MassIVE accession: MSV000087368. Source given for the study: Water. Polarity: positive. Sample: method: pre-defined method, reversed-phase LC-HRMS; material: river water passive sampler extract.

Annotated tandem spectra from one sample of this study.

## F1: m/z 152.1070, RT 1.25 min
86.9933 9
91.0547 100 C7H7+ loss of C2H7NO
100.0248 16
105.0035 13
107.0496 10 C7H7O+ loss of C2H7N
110.0606 10 C6H8NO+ loss of C3H6
128.0194 23
139.0500 8
146.0298 9
152.1069 19 C9H14NO+ (precursor)
-> Composition C9H14NO+; not identified further.

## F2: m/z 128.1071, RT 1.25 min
55.0551 29 C4H7+ loss of C3H7NO
58.0660 28 C3H8N+ loss of C4H6O
69.0343 16 C4H5O+ loss of C3H9N
69.0707 14 C5H9+ loss of C2H5NO
71.0499 10 C4H7O+ loss of C3H7N
72.0451 11 C3H6NO+ loss of C4H8
82.0657 8 C5H8N+ loss of C2H6O
88.0398 10
100.0762 13 C5H10NO+ loss of C2H4
128.1071 100 C7H14NO+ (precursor)
-> Composition C7H14NO+; not identified further.

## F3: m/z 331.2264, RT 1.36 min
67.0550 23 C5H7+
97.0652 16 C6H9O+
98.9848 23
107.0859 44 C8H11+
109.1015 30 C8H13+
151.1118 22 C10H15O+ loss of C11H16O2
193.1227 30 C12H17O2+ loss of C9H14O
205.1222 38 C13H17O2+ loss of C8H14O
257.0664 33
331.2263 100 C21H31O3+ (precursor)
-> Ion C21H31O3+, likely [M+H]+ of C21H30O3; structure open.
Candidates for C21H30O3 [M+H]+, with the chance of each: 8-Hydroxy-delta-9-THC, CCCCCc1cc(O)c2c(c1)OC(C)(C)C1CC(O)C(C)=CC21 0.09; 7-Hydroxycannabidiol, C=C(C)C1CCC(CO)=CC1c1c(O)cc(CCCCC)cc1O 0.05; Cannabielsoin, C=C(C)C1CCC(C)(O)C2Oc3cc(CCCCC)cc(O)c3C12 0.04; other 0.82

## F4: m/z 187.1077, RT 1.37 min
55.0552 12 C4H7+ loss of C4H8N2O3
81.0706 8 C6H9+ loss of C2H6N2O3
85.0766 57 C4H9N2+ loss of C4H6O3
86.0606 100 C4H8NO+ loss of C4H7NO2
103.0870 24 C4H11N2O+ loss of C4H4O2
123.0806 7
125.0963 7
127.0865 8 C6H11N2O+ loss of C2H4O2
145.0972 27 C6H13N2O2+ loss of C2H2O
170.1175 20
-> Ion C8H15N2O3+, likely [M+H]+ of C8H14N2O3; structure open.
Candidates for C8H14N2O3 [M+H]+, with the chance of each: N-[2-(diacetylamino)ethyl]acetamide, CC(=O)NCCN(C(C)=O)C(C)=O 0.29; other 0.71

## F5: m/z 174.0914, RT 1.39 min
55.0549 8 C4H7+ loss of C7H5NO
67.0550 12 C5H7+ loss of C6H5NO
87.0445 3
91.0543 3 C7H7+ loss of C4H5NO
109.1014 8
130.0651 34 C9H8N+ loss of C2H4O
139.0751 3
156.1018 3
159.0677 19 C10H9NO+•
174.0912 100 C11H12NO+ (precursor)
-> Composition C11H12NO+; not identified further.

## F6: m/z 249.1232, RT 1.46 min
174.0793 10
186.0915 48 C12H12NO+ loss of CH5NO2
187.0872 14 C11H11N2O+ loss of C2H6O2
188.0941 34 C11H12N2O+•
214.1226 10
216.0894 10 C12H12N2O2+•
231.1127 100 C13H15N2O2+ loss of H2O
232.1160 11
233.1412 16
249.1230 79 C13H17N2O3+ (precursor)
-> Composition C13H17N2O3+; not identified further.

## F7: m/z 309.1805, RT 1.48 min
56.0503 51 C3H6N+
72.0814 30 C4H10N+ (*CNC(C)C)
74.0607 26 C3H8NO+
98.0968 19 C6H12N+
114.1277 3
116.1072 62 C6H14NO+ (*CC(O)CNC(C)C)
232.0972 7 C13H14NO3+ loss of C3H11NO
291.1695 17
295.1684 3
309.1803 100 C16H25N2O4+ (precursor)
-> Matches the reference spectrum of Diacetolol. Formula C16H24N2O4, ion [M+H]+, structure O(CC(O)CNC(C)C)c1ccc(NC(C)=O)cc1C(C)=O. Regioisomers cannot be ruled out by MS2.

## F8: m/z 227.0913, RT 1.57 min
125.0599 19 C7H9O2+ loss of C4H6O3
127.0391 8 C6H7O3+ loss of C5H8O2
141.0544 10 C7H9O3+ loss of C4H6O2
153.0546 100 C8H9O3+ loss of C3H6O2
154.0580 8
155.0339 11 C7H7O4+ loss of C4H8O
167.0700 9 C9H11O3+ loss of C2H4O2
169.0494 48 C8H9O4+ loss of C3H6O
170.0573 19 C8H10O4+•
227.0923 11 C11H15O5+ (precursor)
-> Ion C11H15O5+, likely [M+H]+ of C11H14O5; structure open.
Candidates for C11H14O5 [M+H]+, with the chance of each: 2,6-dimethoxy-1-acetonylquinol, COC1=CC(=O)C=C(OC)C1(O)CC(C)=O 0.43; other 0.57

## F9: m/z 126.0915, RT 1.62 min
55.0551 9 C4H7+ loss of C3H5NO
56.9655 8
58.0660 57 C3H8N+ loss of C4H4O
69.0343 100 C4H5O+ loss of C3H7N
81.0705 11 C6H9+ loss of CH3NO
84.9603 33
86.0605 6 C4H8NO+ loss of C3H4
98.0604 9 C5H8NO+ loss of C2H4
98.0969 17 C6H12N+ loss of CO
126.0915 96 C7H12NO+ (precursor)
-> Composition C7H12NO+; not identified further.

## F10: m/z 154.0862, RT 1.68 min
55.0551 14 C4H7+ loss of C4H5NO2
67.0549 13 C5H7+ loss of C3H5NO2
69.0342 24 C4H5O+ loss of C4H7NO
72.9379 18
73.0767 38
95.0496 10 C6H7O+ loss of C2H5NO
111.0805 9 C7H11O+ loss of HNCO
113.9637 11
126.0914 100 C7H12NO+ loss of CO
131.9743 10
-> Composition C8H12NO2+; not identified further.
Candidates for C8H13NO3 [M+H-H2O]+, with the chance of each: Levetiracetam acid, CCC(C(=O)O)N1CCCC1=O 0.30; other 0.70

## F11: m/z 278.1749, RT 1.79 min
57.0708 8 C4H9+
58.0660 100 C3H8N+
59.0694 3
65.0393 3
98.0969 10 C6H12N+ loss of C10H12O3
121.0290 5 C7H5O2+ loss of C9H19NO
147.0917 83
149.0234 77 C8H5O3+ loss of C8H19N
205.0869 2
278.1747 18 C16H24NO3+ (precursor)
-> Composition C16H24NO3+; not identified further.

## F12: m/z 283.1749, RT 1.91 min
69.0706 2
84.9602 3
87.0446 3 C4H7O2+ loss of C8H20O5
89.0603 100 C4H9O2+ (*CCOCCO)
90.0636 4
107.0707 2
133.0860 47 C6H13O3+ (*CCOCCOCCO)
134.0896 2
177.1121 10 C8H17O4+ (*CCOCCOCCOCCO)
283.1749 15 C12H27O7+ (precursor)
-> C12H26O7, seen as [M+H]+. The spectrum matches Hexaethylene glycol, OCCOCCOCCOCCOCCOCCO (MSI level 2). No standard was run, so an isomer is possible. Class: Organic oxygen compounds > Organooxygen compounds.

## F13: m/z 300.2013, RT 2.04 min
81.0705 2
87.0446 2
89.0602 100 C4H9O2+ (*CCOCCO)
100.1124 6
107.0708 2
133.0859 59 C6H13O3+ (*CCOCCOCCO)
177.1120 19
195.1230 4 C8H19O5+ (*OCCOCCOCCOCCO)
283.1748 77
284.1776 12
-> C12H26O7, seen as [M+NH4]+; assigned to Hexaethylene glycol, OCCOCCOCCOCCOCCOCCO. Class: Organooxygen compounds.
Candidates for C12H26O7 [M+NH4]+, with the chance of each: Hexaethylene glycol, OCCOCCOCCOCCOCCOCCO 0.93; other 0.07

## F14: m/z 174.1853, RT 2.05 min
55.0550 6 C4H7+ loss of C6H17NO
57.0708 16 C4H9+ loss of C6H15NO
58.0660 8 C3H8N+ loss of C7H16O
62.0607 5 C2H8NO+ loss of C8H16
67.0549 10 C5H7+ loss of C5H17NO
72.0451 8
100.1123 11 C6H14N+ loss of C4H10O
109.1013 6
118.1227 14 C6H16NO+ loss of C4H8
174.1852 100 C10H24NO+ (precursor)
-> Ion C10H24NO+, likely [M+H]+ of C10H23NO; structure open.
Candidates for C10H23NO [M+H]+, with the chance of each: 2-(dibutylamino)ethanol, CCCCN(CCO)CCCC 0.42; other 0.58

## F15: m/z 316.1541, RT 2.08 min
67.0550 30 C5H7+
69.0707 46 C5H9+
81.0706 63 C6H9+
91.0547 36 C7H7+
93.0704 100 C7H9+
107.0857 29 C8H11+
121.0649 32 C8H9O+ loss of C10H13NO3
123.0443 60 C7H7O2+ loss of C11H15NO2
135.1170 46 C10H15+ loss of C8H7NO4
193.1222 64 C12H17O2+ loss of C6H5NO2
-> Composition C18H22NO4+; not identified further.

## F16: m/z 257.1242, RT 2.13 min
72.0451 100 C3H6NO+ loss of C7H11N3O3
73.0484 3
73.0528 3
88.0397 2
95.0496 2
113.0712 38 C5H9N2O+ loss of C5H8N2O3
127.0502 6 C5H7N2O2+ loss of C5H10N2O2
129.0659 40 C5H9N2O2+ loss of C5H8N2O2
217.1183 3
257.1241 33 C10H17N4O4+ (precursor)
-> Composition C10H17N4O4+; not identified further.

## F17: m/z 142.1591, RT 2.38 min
55.0552 3 C4H7+ loss of C5H13N
58.0660 24 C3H8N+ loss of C6H12
59.0693 1
69.0707 1
79.0185 1
84.9602 2
88.0236 2
120.0238 1
142.1590 100 C9H20N+ (precursor)
-> Composition C9H20N+; not identified further.

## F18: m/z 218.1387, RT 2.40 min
55.0552 21 C4H7+ loss of C6H13NO4
71.0500 20 C4H7O+ loss of C6H13NO3
83.0498 18 C5H7O+ loss of C5H13NO3
95.0498 24 C6H7O+ loss of C4H13NO3
99.0444 33 C5H7O2+ loss of C5H13NO2
111.0443 21 C6H7O2+ loss of C4H13NO2
155.0705 30 C8H11O3+ loss of C2H9NO
165.0912 31 C10H13O2+ loss of 2 H2O + NH3
173.0811 31 C8H13O4+ loss of C2H7N
183.1015 100 C10H15O3+ loss of H2O + NH3
-> Ion C10H20NO4+, likely [M+NH4]+ of C10H16O4; structure open.

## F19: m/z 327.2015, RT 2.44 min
87.0446 2
89.0603 100 C4H9O2+ (*CCOCCO)
90.0636 5
98.9847 20
100.1124 7
107.0703 2
133.0860 57 C6H13O3+ (*CCOCCOCCO)
134.0895 4
177.1121 15 C8H17O4+ (*CCOCCOCCOCCO)
327.2006 22 C14H31O8+ (precursor)
-> C14H30O8, seen as [M+H]+; assigned to heptaethylene glycol, OCCOCCOCCOCCOCCOCCOCCO. Class: Organooxygen compounds.
Candidates for C14H30O8 [M+H]+, with the chance of each: heptaethylene glycol, OCCOCCOCCOCCOCCOCCOCCO 0.96; other 0.04

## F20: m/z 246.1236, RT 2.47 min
56.0504 58 C3H6N+ loss of C10H10N2O2
83.0610 100 C4H7N2+ loss of C9H9NO2
94.0655 9 C6H8N+ loss of C7H8N2O2
95.0496 6 C6H7O+ loss of C7H9N3O
104.0499 50 C7H6N+ loss of C6H10N2O2
159.0915 6 C10H11N2+ loss of C3H5NO2
204.1132 40 C11H14N3O+ loss of C2H2O
228.1129 83 C13H14N3O+ loss of H2O
229.1161 12
246.1238 25 C13H16N3O2+ (precursor)
-> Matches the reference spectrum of 4-Acetamidoantipyrine. Formula C13H15N3O2, ion [M+H]+, structure CC(=O)Nc1c(C)n(C)n(-c2ccccc2)c1=O. Belongs to Organoheterocyclic compounds > Azoles.

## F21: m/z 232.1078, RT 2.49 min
56.0504 100 C3H6N+ loss of C9H8N2O2
83.0610 69 C4H7N2+ loss of C8H7NO2
94.0655 9 C6H8N+ loss of C6H6N2O2
95.0495 17 C6H7O+ loss of C6H7N3O
104.0498 37 C7H6N+ loss of C5H8N2O2
159.0915 9 C10H11N2+ loss of C2H3NO2
187.0865 9 C11H11N2O+ loss of CH3NO
204.1130 44 C11H14N3O+ loss of CO
214.0972 66 C12H12N3O+ loss of H2O
232.1080 71 C12H14N3O2+ (precursor)
-> [M+H]+, C12H13N3O2, N(C=O)c1c(C)n(C)n(-c2ccccc2)c1=O, 4-Formylaminoantipyrine [level 2]. Compound class: Organoheterocyclic compounds / Azoles.

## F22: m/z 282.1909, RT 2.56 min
57.0344 100 C3H5O+
59.0501 57 C3H7O+
69.0706 21 C5H9+
75.0448 83 C3H7O2+
89.0602 20 C4H9O2+ loss of C8H19NO4
113.0601 39 C6H9O2+ loss of C6H19NO4
115.0757 54 C6H11O2+ loss of C6H17NO4
131.0703 76 C6H11O3+ loss of C6H17NO3
189.1118 59 C9H17O4+ loss of C3H11NO2
265.1655 34 C12H25O6+ loss of NH3
-> Ion C12H28NO6+, likely [M+NH4]+ of C12H24O6; structure open.

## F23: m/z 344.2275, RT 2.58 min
87.0446 5 C4H7O2+
89.0602 100 C4H9O2+ (*CCOCCO)
100.1124 12
133.0859 68 C6H13O3+ (*CCOCCOCCO)
177.1125 19 C8H17O4+ (*CCOCCOCCOCCO)
228.1131 5
246.1234 15
327.2007 85
328.2044 12
344.2262 7 C14H34NO8+ (precursor)
-> C14H30O8, seen as [M+NH4]+; assigned to heptaethylene glycol, OCCOCCOCCOCCOCCOCCOCCO. Class: Organooxygen compounds.
Candidates for C14H30O8 [M+NH4]+, with the chance of each: heptaethylene glycol, OCCOCCOCCOCCOCCOCCOCCO 0.93; other 0.07

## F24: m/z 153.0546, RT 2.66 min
67.0186 10 C4H3O+ loss of C4H6O2
69.0343 15 C4H5O+ loss of C4H4O2
85.0290 11 C4H5O2+ loss of C4H4O
93.0705 5
95.0496 25 C6H7O+ loss of C2H2O2
107.0860 5
111.0806 5
129.0200 5
130.0169 7
153.0547 100 C8H9O3+ (precursor)
-> Composition C8H9O3+; not identified further.
Candidates for C8H8O3 [M+H]+, with the chance of each: 3,7-dihydrooxonine-2,6-dione, O=C1C=CCC(=O)OC=CC1 0.14; other 0.86

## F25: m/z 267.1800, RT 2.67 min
57.0344 100 C3H5O+
59.0500 50 C3H7O+
73.0291 31 C3H5O2+ loss of C9H22O4
75.0447 42 C3H7O2+ loss of C9H20O4
97.0651 9 C6H9O+ loss of C6H18O5
99.0808 14 C6H11O+ loss of C6H16O5
113.0599 11 C6H9O2+ loss of C6H18O4
115.0755 43 C6H11O2+ loss of C6H16O4
133.0859 28 C6H13O3+ loss of C6H14O3
191.1277 10 C9H19O4+ loss of C3H8O2
-> Ion C12H27O6+, likely [M+H]+ of C12H26O6; structure open.
Candidates for C12H26O6 [M+H]+, with the chance of each: 1-[2,3-bis(2-hydroxypropoxy)propoxy]propan-2-ol, CC(O)COCC(COCC(C)O)OCC(C)O 0.09; 3-[2,3-bis(3-hydroxypropoxy)propoxy]propan-1-ol, OCCCOCC(COCCCO)OCCCO 0.06; other 0.85

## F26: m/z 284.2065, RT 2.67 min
57.0344 100 C3H5O+
59.0500 55 C3H7O+
73.0291 38 C3H5O2+
75.0448 43 C3H7O2+
99.0809 21 C6H11O+ loss of C6H19NO5
115.0756 64 C6H11O2+ loss of C6H19NO4
133.0860 60 C6H13O3+ loss of C6H17NO3
173.1172 21 C9H17O3+ loss of C3H13NO3
191.1275 32 C9H19O4+ loss of C3H11NO2
267.1801 68 C12H27O6+ loss of NH3
-> Ion C12H30NO6+, likely [M+NH4]+ of C12H26O6; structure open.
Candidates for C12H26O6 [M+NH4]+, with the chance of each: 1-[2,3-bis(2-hydroxypropoxy)propoxy]propan-2-ol, CC(O)COCC(COCC(C)O)OCC(C)O 0.30; 3-[2,3-bis(3-hydroxypropoxy)propoxy]propan-1-ol, OCCCOCC(COCCCO)OCCCO 0.04; other 0.66

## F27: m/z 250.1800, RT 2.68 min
59.0499 44 C3H7O+ loss of C12H17NO
79.0548 27 C6H7+ loss of C9H17NO2
81.0705 26 C6H9+ loss of C9H15NO2
95.0497 21 C6H7O+ loss of C9H17NO
105.0703 26 C8H9+ loss of C7H15NO2
107.0494 88 C7H7O+ loss of C8H17NO
133.0651 39 C9H9O+ loss of C6H15NO
201.1278 30 C14H17O+ loss of CH7NO
232.1701 100 C15H22NO+ loss of H2O
250.1810 65 C15H24NO2+ (precursor)
-> Ion C15H24NO2+, likely [M+H]+ of C15H23NO2; structure open.
Candidates for C15H23NO2 [M+H]+, with the chance of each: N,O-Didesvenlafaxine, CNCC(c1ccc(O)cc1)C1(O)CCCCC1 0.41; other 0.59

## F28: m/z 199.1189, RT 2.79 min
55.0551 22 C4H7+ loss of C4H8N4O2
55.9352 6
57.0708 32 C4H9+ loss of C4H6N4O2
67.0549 6 C5H7+ loss of C3H8N4O2
69.0706 17 C5H9+ loss of C3H6N4O2
83.0860 9 C6H11+ loss of C2H4N4O2
91.0547 4
128.9507 4
143.0563 100 C4H7N4O2+ loss of C4H8
199.1185 6 C8H15N4O2+ (precursor)
-> Ion C8H15N4O2+, likely [M+H]+ of C8H14N4O2; structure open.

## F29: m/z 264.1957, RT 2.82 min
58.0660 100 C3H8N+ dimethyliminium
59.0694 3
98.0606 2
105.0702 4
107.0494 8 C7H7O+ loss of C9H19NO
133.0648 3
201.1273 2
246.1850 11 C16H24NO+ loss of H2O
247.1879 2
264.1957 13 C16H26NO2+ (precursor)
-> C16H25NO2, seen as [M+H]+; assigned to Desvenlafaxine, CN(C)CC(c1ccc(O)cc1)C1(O)CCCCC1. Class: Organooxygen compounds.
Candidates for C16H25NO2 [M+H]+, with the chance of each: Desvenlafaxine, CN(C)CC(c1ccc(O)cc1)C1(O)CCCCC1 0.93; other 0.07

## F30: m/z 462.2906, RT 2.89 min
57.0344 26 C3H5O+
89.0602 100 C4H9O2+
91.0580 4
100.1126 7
101.0602 19 C5H9O2+
133.0859 48 C6H13O3+
145.0858 20 C7H13O3+
445.2636 46
446.2667 9
462.2924 13 C19H44NO11+ (precursor)
-> Ion C19H44NO11+, likely [M+NH4]+ of C19H40O11; structure open. Class: Glycerolipids.
Candidates for C19H40O11 [M+NH4]+, with the chance of each: OCCOCCOCCOCCOCC(O)COCCOCCOCCOCCO (in silico) 0.14; OCCOCCOCCOCCOCCOCCOCCOCCOCC(O)CO (in silico) 0.03; other 0.83

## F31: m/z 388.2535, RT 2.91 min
87.0446 4 C4H7O2+
89.0602 100 C4H9O2+ (*CCOCCO)
90.0636 3
107.0707 2
133.0859 40 C6H13O3+ (*CCOCCOCCO)
134.0895 2
177.1121 12 C8H17O4+ (*CCOCCOCCOCCO)
371.2273 35
372.2299 6
388.2545 6 C16H38NO9+ (precursor)
-> C16H34O9, seen as [M+NH4]+; assigned to Octaethylene glycol, OCCOCCOCCOCCOCCOCCOCCOCCO. Class: Organooxygen compounds.
Candidates for C16H34O9 [M+NH4]+, with the chance of each: Octaethylene glycol, OCCOCCOCCOCCOCCOCCOCCOCCO 0.91; other 0.09

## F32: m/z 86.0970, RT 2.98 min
69.0341 2
69.0707 10 C5H9+ loss of NH3
70.0658 1 C4H8N+ loss of CH4
86.0970 100 C5H12N+ (precursor)
-> Composition C5H12N+; not identified further.

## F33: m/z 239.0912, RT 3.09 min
55.0552 45 C4H7+ loss of C8H8O5
81.0706 42 C6H9+ loss of C6H6O5
83.0497 41 C5H7O+ loss of C7H8O4
89.0603 65 C4H9O2+ loss of C8H6O3
91.0546 41 C7H7+ loss of C5H8O5
105.0702 36 C8H9+ loss of C4H6O5
125.0596 53 C7H9O2+ loss of C5H6O3
161.0597 100 C10H9O2+ loss of C2H6O3
197.1735 57
198.1857 93
-> Ion C12H15O5+, likely [M+H]+ of C12H14O5; structure open.

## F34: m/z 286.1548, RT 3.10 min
84.0813 4 C5H10N+
86.0970 62 C5H12N+
87.1004 5
100.1124 4 C6H14N+ loss of C10H6N2O2
138.9942 5
182.0370 13
184.0338 6
254.1291 15 C15H16N3O+ loss of CH4O
255.1317 2
286.1550 100 C16H20N3O2+ (precursor)
-> Best ion formula, uncertain: C16H20N3O2+.

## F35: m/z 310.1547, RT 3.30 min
92.0499 8 C6H6N+
93.0578 22 C6H7N+•
94.0656 26 C6H8N+
95.0494 9 C6H7O+
106.0655 15 C7H8N+
119.0605 51 C7H7N2+ loss of C11H13NO2
134.0601 15 C8H8NO+ loss of C10H12N2O
212.1180 23 C13H14N3+ loss of C5H6O2
292.1468 8
310.1545 100 C18H20N3O2+ (precursor)
-> Ion C18H20N3O2+, likely [M+H]+ of C18H19N3O2; structure open.

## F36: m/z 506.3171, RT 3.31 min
57.0344 14 C3H5O+
87.0446 9 C4H7O2+
89.0602 100 C4H9O2+
101.0602 15 C5H9O2+
133.0859 83 C6H13O3+
145.0856 17 C7H13O3+
177.1125 7 C8H17O4+
489.2901 73
490.2930 14
506.3171 65 C21H48NO12+ (precursor)
-> Ion C21H48NO12+, likely [M+NH4]+ of C21H44O12; structure open.
Candidates for C21H44O12 [M+NH4]+, with the chance of each: OCCOCCOCCOCCOCCOCC(O)COCCOCCOCCOCCO (in silico) 0.06; OCCOCCOCCOCCOCCOCCOCC(O)COCCOCCOCCO (in silico) 0.06; other 0.88

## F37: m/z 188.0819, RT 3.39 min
55.0551 16 C4H7+ loss of C6H3N3O
83.0861 10
95.0496 11 C6H7O+ loss of C4H3N3
104.0499 21 C7H6N+ loss of C3H4N2O
119.0604 15 C7H7N2+ loss of C3H3NO
125.0961 12
160.0869 47 C9H10N3+ loss of CO
170.0600 24
170.1175 32
188.0821 100 C10H10N3O+ (precursor)
-> Ion C10H10N3O+, likely [M+H]+ of C10H9N3O; structure open.
Candidates for C10H9N3O [M+H]+, with the chance of each: Metamitron-desamino, Cc1nnc(-c2ccccc2)c(=O)[nH]1 0.13; other 0.87

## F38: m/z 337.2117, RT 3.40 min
56.0504 38 C3H6N+
72.0815 27 C4H10N+ (*CNC(C)C)
74.0607 20 C3H8NO+
98.0969 22 C6H12N+
100.1126 8
116.1073 60 C6H14NO+ (*CC(O)CNC(C)C)
218.1168 3
260.1278 7 C15H18NO3+ loss of C3H11NO
319.2013 8
337.2117 100 C18H29N2O4+ (precursor)
-> Neutral formula C18H28N2O4 ([M+H]+); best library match Acebutolol, SMILES CCCC(=O)Nc1ccc(OCC(O)CNC(C)C)c(C(C)=O)c1. Isomers are not excluded. (Organic oxygen compounds / Organooxygen compounds)
